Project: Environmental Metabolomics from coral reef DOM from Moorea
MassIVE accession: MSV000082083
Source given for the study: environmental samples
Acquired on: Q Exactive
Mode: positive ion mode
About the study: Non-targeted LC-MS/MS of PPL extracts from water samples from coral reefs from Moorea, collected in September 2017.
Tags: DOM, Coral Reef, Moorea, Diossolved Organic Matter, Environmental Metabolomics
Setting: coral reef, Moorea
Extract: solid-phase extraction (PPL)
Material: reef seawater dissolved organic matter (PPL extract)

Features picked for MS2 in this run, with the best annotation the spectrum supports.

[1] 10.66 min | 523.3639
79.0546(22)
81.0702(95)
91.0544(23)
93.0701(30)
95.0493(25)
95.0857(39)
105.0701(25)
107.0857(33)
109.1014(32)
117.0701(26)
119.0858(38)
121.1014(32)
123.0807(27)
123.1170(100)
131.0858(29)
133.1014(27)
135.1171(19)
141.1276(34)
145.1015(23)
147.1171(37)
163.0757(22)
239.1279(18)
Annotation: Ion formula probably C30H51O7+.
Peaks: 79.0546 C6H7+ | 81.0702 C6H9+ | 91.0544 C7H7+ | 93.0701 C7H9+ | 95.0493 C6H7O+ | 95.0857 C7H11+ | 105.0701 C8H9+ | 107.0857 C8H11+ | 109.1014 C8H13+ | 117.0701 C9H9+ | 119.0858 C9H11+ | 121.1014 C9H13+ | 123.0807 C8H11O+ | 123.1170 C9H15+ | 131.0858 C10H11+ | 133.1014 C10H13+ | 135.1171 C10H15+ | 141.1276 C9H17O+ | 145.1015 C11H13+ | 147.1171 C11H15+ | 163.0757 C10H11O2+ | 239.1279 C13H19O4+

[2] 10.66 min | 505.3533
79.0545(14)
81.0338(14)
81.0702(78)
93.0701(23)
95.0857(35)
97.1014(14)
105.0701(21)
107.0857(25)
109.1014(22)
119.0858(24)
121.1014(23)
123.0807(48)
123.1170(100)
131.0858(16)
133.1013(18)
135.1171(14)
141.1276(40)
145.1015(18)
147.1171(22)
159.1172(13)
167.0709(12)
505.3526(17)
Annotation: The ion is C30H49O6+.
Peaks: 79.0545 C6H7+ | 81.0338 C5H5O+ | 81.0702 C6H9+ | 93.0701 C7H9+ | 95.0857 C7H11+ | 97.1014 C7H13+ | 105.0701 C8H9+ | 107.0857 C8H11+ | 109.1014 C8H13+ | 119.0858 C9H11+ | 121.1014 C9H13+ | 123.0807 C8H11O+ | 123.1170 C9H15+ | 131.0858 C10H11+ | 133.1013 C10H13+ | 135.1171 C10H15+ | 141.1276 C9H17O+ | 145.1015 C11H13+ | 147.1171 C11H15+ | 159.1172 C12H15+ | 167.0709 C9H11O3+ | 505.3526 C30H49O6+ precursor

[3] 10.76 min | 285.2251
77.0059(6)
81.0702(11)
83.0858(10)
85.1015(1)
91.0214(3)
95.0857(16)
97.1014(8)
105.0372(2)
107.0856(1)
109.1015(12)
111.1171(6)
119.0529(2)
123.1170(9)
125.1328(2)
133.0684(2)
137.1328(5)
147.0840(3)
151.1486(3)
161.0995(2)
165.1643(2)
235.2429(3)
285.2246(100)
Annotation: C17H33OS+; most likely C17H32OS as [M+H]+. No structure assigned.
Peaks: 77.0059 C2H5OS+ | 81.0702 C6H9+ | 83.0858 C6H11+ | 85.1015 C6H13+ | 91.0214 C3H7OS+ | 95.0857 C7H11+ | 97.1014 C7H13+ | 105.0372 C4H9OS+ | 107.0856 C8H11+ | 109.1015 C8H13+ | 111.1171 C8H15+ | 119.0529 C5H11OS+ | 123.1170 C9H15+ | 125.1328 C9H17+ | 133.0684 C6H13OS+ | 137.1328 C10H17+ | 147.0840 C7H15OS+ | 151.1486 C11H19+ | 161.0995 C8H17OS+ | 165.1643 C12H21+ | 235.2429 C17H31+ | 285.2246 C17H33OS+ precursor

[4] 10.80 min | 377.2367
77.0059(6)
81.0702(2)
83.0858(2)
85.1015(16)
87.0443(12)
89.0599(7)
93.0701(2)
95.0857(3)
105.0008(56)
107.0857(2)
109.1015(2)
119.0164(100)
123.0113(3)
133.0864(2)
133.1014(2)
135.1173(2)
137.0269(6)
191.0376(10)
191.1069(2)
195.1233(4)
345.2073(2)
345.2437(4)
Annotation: C19H37O5S+; most likely C19H36O5S as [M+H]+. No structure assigned. Likely class: Carboxylic acids and derivatives.
Peaks: 77.0059 C2H5OS+ | 85.1015 C6H13+ | 87.0443 C4H7O2+ | 105.0008 C3H5O2S+ | 119.0164 C4H7O2S+ | 137.0269 C4H9O3S+ | 191.0376 C7H11O4S+

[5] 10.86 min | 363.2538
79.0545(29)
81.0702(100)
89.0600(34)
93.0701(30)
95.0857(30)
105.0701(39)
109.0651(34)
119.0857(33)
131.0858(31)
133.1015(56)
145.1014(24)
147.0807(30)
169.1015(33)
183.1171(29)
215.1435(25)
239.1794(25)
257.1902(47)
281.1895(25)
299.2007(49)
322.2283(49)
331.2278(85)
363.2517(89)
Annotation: The ion is C22H35O4+.
Peaks: 79.0545 C6H7+ | 81.0702 C6H9+ | 93.0701 C7H9+ | 95.0857 C7H11+ | 105.0701 C8H9+ | 109.0651 C7H9O+ | 119.0857 C9H11+ | 131.0858 C10H11+ | 133.1015 C10H13+ | 145.1014 C11H13+ | 147.0807 C10H11O+ | 169.1015 C13H13+ | 183.1171 C14H15+ | 215.1435 C15H19O+ | 257.1902 C18H25O+ | 299.2007 C20H27O2+ | 331.2278 C21H31O3+ | 363.2517 C22H35O4+ precursor
